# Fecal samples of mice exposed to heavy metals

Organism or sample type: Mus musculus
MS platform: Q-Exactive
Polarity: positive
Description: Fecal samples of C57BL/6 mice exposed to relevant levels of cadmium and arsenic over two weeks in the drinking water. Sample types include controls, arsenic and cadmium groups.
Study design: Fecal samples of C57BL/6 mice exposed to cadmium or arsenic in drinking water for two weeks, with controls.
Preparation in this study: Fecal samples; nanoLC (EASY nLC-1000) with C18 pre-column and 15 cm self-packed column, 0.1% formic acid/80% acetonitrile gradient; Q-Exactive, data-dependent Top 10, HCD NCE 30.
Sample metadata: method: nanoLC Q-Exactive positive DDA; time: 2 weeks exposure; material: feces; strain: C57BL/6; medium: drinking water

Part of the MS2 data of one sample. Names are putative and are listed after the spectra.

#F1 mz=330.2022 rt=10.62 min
312.193:7 [C15H26N3O4+ (H2O lost)] / 285.126:5 / 189.124:38 [C8H17N2O3+] / 175.108:4 / 171.113:9 [C8H15N2O2+] / 156.102:4 [C8H14NO2+] / 143.118:100 [C7H15N2O+] / 142.087:22 [C7H12NO2+] / 132.102:33 [C6H14NO2+] / 129.103:6 [C6H13N2O+] / 128.107:9 [C7H14NO+] / 118.087:3 / 116.071:4 [C5H10NO2+] / 114.092:80 [C6H12NO+] / 95.086:3 / 86.097:63 [C5H12N+] / 86.061:3 / 84.045:3 / 75.056:7 [C2H7N2O+] / 72.082:41 [C4H10N+] / 70.066:3 / 69.071:3
#F2 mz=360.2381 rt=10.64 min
306.207:16 [C18H28NO3+ (3 H2O lost)] / 297.107:8 / 278.212:16 [C17H28NO2+ (CH6O4 lost)] / 260.201:36 [C17H26NO+] / 254.176:15 [C14H24NO3+] / 208.170:8 [C13H22NO+] / 193.123:17 [C12H17O2+] / 175.112:24 [C12H15O+] / 165.128:28 [C11H17O+] / 151.112:22 [C10H15O+] / 149.133:9 [C11H17+] / 147.117:81 [C11H15+] / 133.102:43 [C10H13+] / 132.102:100 [C6H14NO2+] / 123.081:14 [C8H11O+] / 107.086:7 [C8H11+] / 105.070:10 [C8H9+] / 95.086:10 [C7H11+] / 93.071:21 [C7H9+] / 86.097:100 [C5H12N+] / 81.071:9 [C6H9+] / 71.050:9 [C4H7O+]
#F3 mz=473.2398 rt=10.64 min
456.214:3 / 341.151:3 / 330.182:4 / 320.161:3 / 313.155:16 [C18H21N2O3+] / 251.139:12 [C13H19N2O3+] / 245.129:3 / 223.145:7 [C12H19N2O2+] / 217.134:7 [C13H17N2O+] / 212.092:16 [C10H14NO4+] / 211.108:61 [C10H15N2O3+] / 205.119:12 [C8H17N2O4+] / 194.082:3 / 183.113:27 [C9H15N2O2+] / 159.113:4 / 138.055:10 [C7H8NO2+] / 118.087:3 / 116.071:8 [C5H10NO2+] / 114.055:6 [C5H8NO2+] / 110.061:6 [C6H8NO+] / 86.097:49 [C5H12N+] / 70.066:100 [C4H8N+]
#F4 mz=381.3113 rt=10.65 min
381.316:11 [C22H41N2O3+ precursor] / 364.284:7 / 363.302:69 [C22H39N2O2+ (H2O lost)] / 346.275:29 [C22H36NO2+ (H2O + NH3 lost)] / 345.291:6 [C22H37N2O+ (2 H2O lost)] / 345.207:6 / 328.264:10 [C22H34NO+ (2 H2O + NH3 lost)] / 292.228:11 [C18H30NO2+ (C4H11NO lost)] / 257.191:11 / 247.206:9 [C17H27O+] / 229.196:13 / 213.125:7 [C10H17N2O3+] / 147.117:5 [C11H15+] / 124.076:7 [C7H10NO+] / 121.101:5 [C9H13+] / 116.071:6 [C5H10NO2+] / 109.102:5 [C8H13+] / 98.061:6 [C5H8NO+] / 95.086:8 [C7H11+] / 89.108:76 [C4H13N2+] / 72.082:100 [C4H10N+] / 70.066:10 [C4H8N+]
#F5 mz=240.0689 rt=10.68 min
240.069:52 [C11H14NO3S+ precursor] / 222.058:6 [C11H12NO2S+ (H2O lost)] / 213.041:3 / 212.038:100 [C9H10NO3S+ (C2H4 lost)] / 180.048:62 [C9H10NOS+ (C2H4O2 lost)] / 170.028:2 / 126.055:3
#F6 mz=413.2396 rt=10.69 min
395.292:6 / 377.281:6 / 319.116:7 / 230.114:20 [C9H16N3O4+] / 213.088:52 [C9H13N2O4+] / 212.104:21 [C9H14N3O3+] / 196.061:72 [C9H10NO4+] / 195.077:64 [C9H11N2O3+] / 188.074:28 / 185.093:15 [C8H13N2O3+] / 184.134:42 [C10H18NO2+] / 171.077:24 [C7H11N2O3+] / 156.139:49 [C9H18NO+] / 142.069:7 / 121.029:100 [C7H5O2+] / 116.071:60 [C5H10NO2+] / 87.056:43 [C3H7N2O+] / 86.097:16 [C5H12N+] / 83.050:31 [C5H7O+] / 72.082:79 [C4H10N+] / 70.066:24 [C4H8N+] / 55.055:9 [C4H7+]
#F7 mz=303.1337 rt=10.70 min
303.135:7 [C16H19N2O4+ precursor] / 285.124:42 [C16H17N2O3+ (H2O lost)] / 285.076:22 / 257.129:100 [C15H17N2O2+ (CH2O2 lost)] / 243.114:10 [C14H15N2O2+ (C2H4O2 lost)] / 241.086:4 [C15H13O3+ (CH6N2O lost)] / 229.134:7 [C14H17N2O+ (C2H2O3 lost)] / 211.076:13 [C14H11O2+ (C2H8N2O2 lost)] / 188.071:9 [C11H10NO2+] / 180.102:7 [C10H14NO2+] / 154.123:18 / 144.102:11 [C7H14NO2+] / 123.081:4 [C8H11O+] / 121.029:15 [C7H5O2+] / 116.071:7 [C5H10NO2+] / 115.076:8 [C6H11O2+] / 109.102:5 [C8H13+] / 107.086:5 [C8H11+] / 98.061:10 [C5H8NO+] / 97.065:7 [C6H9O+] / 95.086:6 [C7H11+] / 86.097:7 [C5H12N+]
#F8 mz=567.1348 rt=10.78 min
207.065:100 [C11H11O4+] / 181.050:3 / 177.055:18 [C10H9O3+] / 175.039:71 [C10H7O3+] / 151.039:8 [C8H7O3+] / 147.044:12 [C9H7O2+] / 145.029:6 [C9H5O2+] / 119.050:9 [C8H7O+] / 91.055:2
#F9 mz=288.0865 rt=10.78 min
288.087:100 [C15H14NO5+ precursor] / 270.076:47 [C15H12NO4+ (H2O lost)] / 260.092:9 [C14H14NO4+ (CO lost)] / 253.144:10 / 242.082:14 [C14H12NO3+ (CH2O2 lost)] / 235.133:22 / 228.066:54 [C13H10NO3+ (C2H4O2 lost)] / 224.092:8 / 217.123:37 / 215.058:93 [C12H9NO3+•] / 211.133:13 / 207.139:8 / 200.071:17 [C12H10NO2+ (C3H4O3 lost)] / 199.112:8 / 193.123:12 / 189.128:8 / 169.123:12 / 121.065:16 [C8H9O+] / 113.060:12 [C6H9O2+] / 100.076:17 / 95.086:8 / 86.097:11
#F10 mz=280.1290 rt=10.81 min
280.129:5 [C13H18N3O4+ precursor] / 262.119:8 [C13H16N3O3+ (H2O lost)] / 235.128:3 / 234.148:6 / 234.124:100 [C12H16N3O2+ (CH2O2 lost)] / 216.103:3 / 215.108:3 / 199.112:3 / 183.077:10 [C8H11N2O3+ (C5H7NO lost)] / 166.087:3 / 165.066:12 [C8H9N2O2+] / 162.055:7 [C9H8NO2+] / 155.082:3 / 150.027:9 / 149.024:17 [C8H5O3+] / 120.081:13 [C8H10N+] / 101.060:5 [C5H9O2+] / 97.065:10 [C6H9O+] / 86.097:3 / 70.066:8 [C4H8N+] / 59.050:3 / 57.071:3
#F11 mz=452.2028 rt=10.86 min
417.166:9 [C21H25N2O7+ (H2O + NH3 lost)] / 343.129:7 [C18H19N2O5+] / 325.119:6 [C18H17N2O4+] / 269.093:8 / 225.103:8 [C14H13N2O+] / 224.038:12 / 206.082:3 / 150.055:7 [C8H8NO2+] / 142.027:3 / 132.045:21 [C8H6NO+] / 124.040:9 [C6H6NO2+] / 106.066:15 [C7H8N+] / 93.055:100 [C3H9O3+] / 84.081:2 / 75.045:37 [C3H7O2+] / 57.034:25 [C3H5O+]
#F12 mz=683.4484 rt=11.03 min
355.263:5 [C24H35O2+] / 324.218:59 [C18H30NO4+] / 306.207:43 [C18H28NO3+] / 278.212:39 [C17H28NO2+] / 260.201:31 [C17H26NO+] / 238.144:4 [C13H20NO3+] / 193.123:54 [C12H17O2+] / 184.134:5 [C10H18NO2+] / 175.112:45 [C12H15O+] / 151.112:39 [C10H15O+] / 151.076:10 [C9H11O2+] / 149.133:5 [C11H17+] / 149.096:9 [C10H13O+] / 147.117:30 [C11H15+] / 133.101:71 [C10H13+] / 132.102:100 [C6H14NO2+] / 131.086:19 [C10H11+] / 128.107:7 [C7H14NO+] / 119.086:4 / 105.070:9 [C8H9+] / 91.055:10 [C7H7+] / 86.097:55 [C5H12N+]
#F13 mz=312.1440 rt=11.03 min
312.146:6 [C15H22NO6+ precursor] / 294.135:16 [C15H20NO5+ (H2O lost)] / 276.125:10 [C15H18NO4+ (2 H2O lost)] / 252.125:3 / 248.129:11 [C14H18NO3+ (CH2O2 + H2O lost)] / 238.095:7 / 237.091:3 / 234.113:21 [C13H16NO3+ (C2H6O3 lost)] / 222.113:3 / 206.118:7 [C12H16NO2+] / 194.118:4 [C11H16NO2+] / 192.103:3 / 166.087:39 [C9H12NO2+] / 138.092:17 [C8H12NO+] / 126.092:3 / 124.076:100 [C7H10NO+] / 107.086:3 / 99.081:3 / 95.086:2 / 84.082:15 [C5H10N+] / 81.071:6 [C6H9+] / 69.071:3
#F14 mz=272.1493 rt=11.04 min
255.123:19 [C13H19O5+ (NH3 lost)] / 237.161:8 / 237.113:13 [C13H17O4+ (H2O + NH3 lost)] / 219.102:14 [C13H15O3+ (2 H2O + NH3 lost)] / 209.118:23 [C12H17O3+ (CH5NO2 lost)] / 191.107:7 [C12H15O2+ (CH7NO3 lost)] / 173.096:6 [C12H13O+ (CH9NO4 lost)] / 168.139:8 [C10H18NO+] / 167.107:89 [C10H15O2+] / 149.096:4 [C10H13O+] / 145.086:4 / 139.112:11 [C9H15O+] / 127.076:6 [C7H11O2+] / 123.117:7 [C9H15+] / 121.102:9 [C9H13+] / 111.045:100 [C6H7O2+] / 109.065:17 [C7H9O+] / 101.060:4 [C5H9O2+] / 95.086:4 [C7H11+] / 86.097:4 / 71.069:4 / 70.066:23
#F15 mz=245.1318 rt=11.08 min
209.118:2 / 198.133:2 / 197.129:100 [C10H17N2O2+ (CH4S lost)] / 191.107:3 / 185.097:3 / 181.123:4 / 169.134:8 [C9H17N2O+ (C2H4OS lost)] / 167.107:11 [C10H15O2+ (CH6N2S lost)] / 163.112:3 / 149.096:7 [C10H13O+ (CH8N2OS lost)] / 141.102:3 / 139.112:3 / 135.044:2 / 123.081:3 / 121.102:11 [C9H13+] / 117.055:5 / 113.060:5 [C6H9O2+] / 107.086:3 / 97.065:2 / 95.086:3 / 93.071:2 / 86.097:3
#F16 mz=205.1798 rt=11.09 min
188.071:45 / 188.035:6 / 170.060:12 / 160.076:42 / 159.117:6 / 151.148:6 [C11H19+ (3 H2O lost)] / 146.060:28 / 145.065:7 / 144.081:6 / 132.081:5 / 130.066:21 / 123.117:6 [C9H15+ (C2H10O3 lost)] / 118.066:28 / 109.102:32 [C8H13+ (C3H12O3 lost)] / 95.086:100 [C7H11+] / 87.045:14 [C4H7O2+] / 85.065:5 [C5H9O+] / 83.086:10 [C6H11+] / 81.071:38 [C6H9+] / 71.050:6 [C4H7O+] / 69.071:11 [C5H9+] / 67.055:19 [C5H7+]
#F17 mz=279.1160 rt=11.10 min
232.116:3 / 231.113:100 [C13H15N2O2+ (CH4S lost)] / 203.118:12 [C12H15N2O+ (C2H4OS lost)] / 186.092:4 / 175.087:8 [C10H11N2O+] / 149.024:15 / 91.055:4 [C7H7+]
#F18 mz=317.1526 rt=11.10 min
299.201:5 / 271.206:15 / 253.195:10 / 202.090:2 / 197.133:2 / 174.095:15 [C8H16NOS+] / 126.092:4 / 116.071:100 [C5H10NO2+] / 104.053:50 [C4H10NS+] / 97.065:3 / 95.086:3 / 70.066:20 [C4H8N+] / 56.050:5 [C3H6N+]
#F19 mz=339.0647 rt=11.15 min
339.066:13 [C14H15N2O6S+ precursor] / 294.063:3 / 293.060:100 [C13H13N2O4S+ (CH2O2 lost)] / 293.006:3 / 268.028:49 [C11H10NO5S+ (C3H5NO lost)] / 236.038:11 [C11H10NO3S+] / 125.097:2 / 123.117:3 / 121.102:3 / 111.081:3 / 109.102:3 / 109.065:10 [C7H9O+] / 107.086:3 / 95.086:3 / 95.050:4 / 93.071:3 / 85.066:3 / 81.071:3
#F20 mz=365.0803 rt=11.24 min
365.081:13 [C16H17N2O6S+ precursor] / 320.078:3 / 319.075:100 [C15H15N2O4S+ (CH2O2 lost)] / 292.200:3 / 274.189:2 / 268.028:40 [C11H10NO5S+ (C5H7NO lost)] / 262.156:3 / 250.016:2 / 97.065:4 / 70.066:3
#F21 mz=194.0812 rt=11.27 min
194.082:68 [C10H12NO3+ precursor] / 177.055:100 [C10H9O3+ (NH3 lost)] / 175.112:2 / 163.039:4 / 162.027:4 / 161.023:3 / 151.112:4 / 150.092:71 [C9H12NO+ (CO2 lost)] / 149.060:2 / 147.117:2 / 145.029:29 [C9H5O2+ (CH7NO lost)] / 134.105:3 / 133.101:10 / 122.097:4 [C8H12N+ (C2O3 lost)] / 106.066:8 [C7H8N+ (C3H4O3 lost)] / 105.070:2 / 91.055:3 / 69.071:3 / 59.050:4
#F22 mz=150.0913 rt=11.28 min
150.092:100 [C9H12NO+ precursor] / 133.102:2 / 132.081:3 [C9H10N+ (H2O lost)] / 123.081:2 [C8H11O+ (HCN lost)] / 123.045:2 / 122.097:7 [C8H12N+ (CO lost)] / 119.050:5 [C8H7O+ (CH5N lost)] / 109.102:2 / 109.065:4 [C7H9O+ (C2H3N lost)] / 108.905:7 / 107.086:6 [C8H11+ (HNCO lost)] / 106.066:21 [C7H8N+ (C2H4O lost)] / 105.070:4 [C8H9+ (CH3NO lost)] / 95.086:3 [C7H11+ (C2HNO lost)] / 95.050:3 [C6H7O+ (C3H5N lost)] / 93.071:4 [C7H9+ (C2H3NO lost)] / 91.055:6 [C7H7+ (C2H5NO lost)] / 89.060:3 / 83.050:2 [C5H7O+ (C4H5N lost)] / 81.071:3 [C6H9+ (C3H3NO lost)] / 80.050:4 [C5H6N+ (C4H6O lost)] / 79.055:3 [C6H7+ (C3H5NO lost)]
#F23 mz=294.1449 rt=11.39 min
294.145:7 [C14H20N3O4+ precursor] / 276.203:3 / 276.135:10 [C14H18N3O3+ (H2O lost)] / 275.201:3 / 249.143:3 / 248.140:100 [C13H18N3O2+ (CH2O2 lost)] / 202.087:3 / 197.093:18 [C9H13N2O3+ (C5H7NO lost)] / 189.128:5 [C13H17O+] / 179.082:25 [C9H11N2O2+] / 169.097:3 / 133.102:3 / 123.081:3 / 120.081:5 [C8H10N+] / 119.086:3 / 116.071:3 / 109.065:4 [C7H9O+] / 107.086:3 / 105.070:2 / 95.086:4 / 81.071:5 [C6H9+] / 70.066:20 [C4H8N+]
#F24 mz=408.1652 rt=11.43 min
373.128:7 [C20H21O7+ (H2O + NH3 lost)] / 355.264:11 / 355.118:61 [C20H19O6+ (2 H2O + NH3 lost)] / 345.134:11 [C19H21O6+ (CH5NO2 lost)] / 337.107:25 [C20H17O5+ (H9NO3 lost)] / 327.123:100 [C19H19O5+ (CH7NO3 lost)] / 309.113:7 [C19H17O4+ (CH9NO4 lost)] / 285.113:14 [C17H17O4+] / 265.118:4 / 228.050:4 / 219.066:55 [C12H11O4+] / 213.124:8 / 203.071:3 / 196.134:26 [C11H18NO2+] / 191.070:8 [C11H11O3+] / 180.030:20 [C8H6NO4+] / 168.139:43 [C10H18NO+] / 152.034:12 [C7H6NO3+] / 137.060:63 [C8H9O2+] / 116.071:61 / 86.097:9 / 70.066:71
#F25 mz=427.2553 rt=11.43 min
257.192:3 / 230.114:24 [C9H16N3O4+] / 213.087:81 [C9H13N2O4+] / 212.103:26 [C9H14N3O3+] / 198.149:54 [C11H20NO2+] / 196.061:84 [C9H10NO4+] / 195.077:83 [C9H11N2O3+] / 185.093:19 [C8H13N2O3+] / 171.077:33 [C7H11N2O3+] / 170.154:67 [C10H20NO+] / 146.060:6 [C9H8NO+] / 123.081:3 / 117.103:3 / 116.071:71 [C5H10NO2+] / 107.086:3 / 87.056:51 [C3H7N2O+] / 86.097:3 / 81.071:4 [C6H9+] / 72.082:100 [C4H10N+] / 70.066:16 [C4H8N+] / 70.030:4 / 55.055:3

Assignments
F1 (330.2022): Likely formula C15H27N3O5 ([M+H]+, ion C15H28N3O5+).
F2 (360.2381): Likely formula C18H33NO6 ([M+H]+, ion C18H34NO6+). Likely class: Carboxylic acids and derivatives.
F3 (473.2398): Likely formula C24H32N4O6 ([M+H]+, ion C24H33N4O6+).
F4 (381.3113): Likely formula C22H40N2O3 ([M+H]+, ion C22H41N2O3+).
Structure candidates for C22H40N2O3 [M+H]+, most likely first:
CCCCCC(O)C=CC1CCC(=O)C1CCCCC(=O)NCCCCN (in silico): 11%
none of these: 89%
F5 (240.0689): Formula only (level 4): C11H13NO3S, [M+H]+.
F6 (413.2396): Likely formula C19H32N4O6 ([M+H]+, ion C19H33N4O6+). Likely class: Carboxylic acids and derivatives.
F7 (303.1337): Likely formula C16H18N2O4 ([M+H]+, ion C16H19N2O4+).
F8 (567.1348): Formula only (level 4): C25H26O15, [M+H]+.
F9 (288.0865): Best formula C15H13NO5 as [M+H]+; not identified further.
F10 (280.1290): Best ion formula, uncertain: C13H18N3O4+.
Structure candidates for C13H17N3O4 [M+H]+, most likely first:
Cc1nn(C)c(=O)c(C(=O)N2CCCC2C(=O)O)c1C: 30%
none of these: 70%
F11 (452.2028): Likely formula C21H26N2O8 ([M+NH4]+, ion C21H30N3O8+). Likely class: Benzene and substituted derivatives.
Structure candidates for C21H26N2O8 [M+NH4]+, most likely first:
O=C(Nc1ccc(Cc2ccc(NC(=O)OCC(O)CO)cc2)cc1)OCC(O)CO (in silico): 21%
O=C(Nc1ccc(Cc2ccc(NC(=O)OC(CO)CO)cc2)cc1)OC(CO)CO: 6%
none of these: 73%
F12 (683.4484): The ion is C36H63N2O10+. Likely class: Carboxylic acids and derivatives.
F13 (312.1440): The ion is C15H22NO6+.
F14 (272.1493): The ion is C13H22NO5+.
F15 (245.1318): Likely formula C11H20N2O2S ([M+H]+, ion C11H21N2O2S+). Likely class: Carboximidic acids and derivatives.
Structure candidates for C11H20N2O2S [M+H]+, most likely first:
cyclo(L-leucyl-methionyl), CSCCC1NC(=O)C(CC(C)C)NC1=O: 7%
3-butan-2-yl-6-(2-methylsulfanylethyl)piperazine-2,5-dione, CCC(C)C1NC(=O)C(CCSC)NC1=O (in silico): 4%
none of these: 89%
F16 (205.1798): Likely formula C11H24O3 ([M+H]+, ion C11H25O3+).
F17 (279.1160): Likely formula C14H18N2O2S ([M+H]+, ion C14H19N2O2S+).
Structure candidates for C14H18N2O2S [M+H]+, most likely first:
3-benzyl-6-(2-methylsulfanylethyl)piperazine-2,5-dione, CSCCC1NC(=O)C(Cc2ccccc2)NC1=O (in silico): 20%
none of these: 80%
F18 (317.1526): Likely formula C14H24N2O4S ([M+H]+, ion C14H25N2O4S+). Likely class: Carboxylic acids and derivatives.
F19 (339.0647): Likely formula C14H14N2O6S ([M+H]+, ion C14H15N2O6S+).
F20 (365.0803): Best ion formula, uncertain: C16H17N2O6S+. This ion alone may not settle the call.
F21 (194.0812): The ion is C10H12NO3+.
F22 (150.0913): The ion is C9H12NO+.
Structure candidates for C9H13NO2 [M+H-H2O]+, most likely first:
5-pyrrol-1-ylpentanoic acid, O=C(O)CCCCn1cccc1: 8%
Deoxyepinephrine, CNCCc1ccc(O)c(O)c1: 5%
none of these: 87%
F23 (294.1449): Likely formula C14H19N3O4 ([M+H]+, ion C14H20N3O4+). Likely class: Carboxylic acids and derivatives.
Structure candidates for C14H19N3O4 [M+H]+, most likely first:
CCc1n[nH]c(=O)c(C(=O)N2CCCC2C(=O)O)c1CC (in silico): 11%
none of these: 89%
F24 (408.1652): The ion is C20H26NO8+.
F25 (427.2553): Likely formula C20H34N4O6 ([M+H]+, ion C20H35N4O6+).
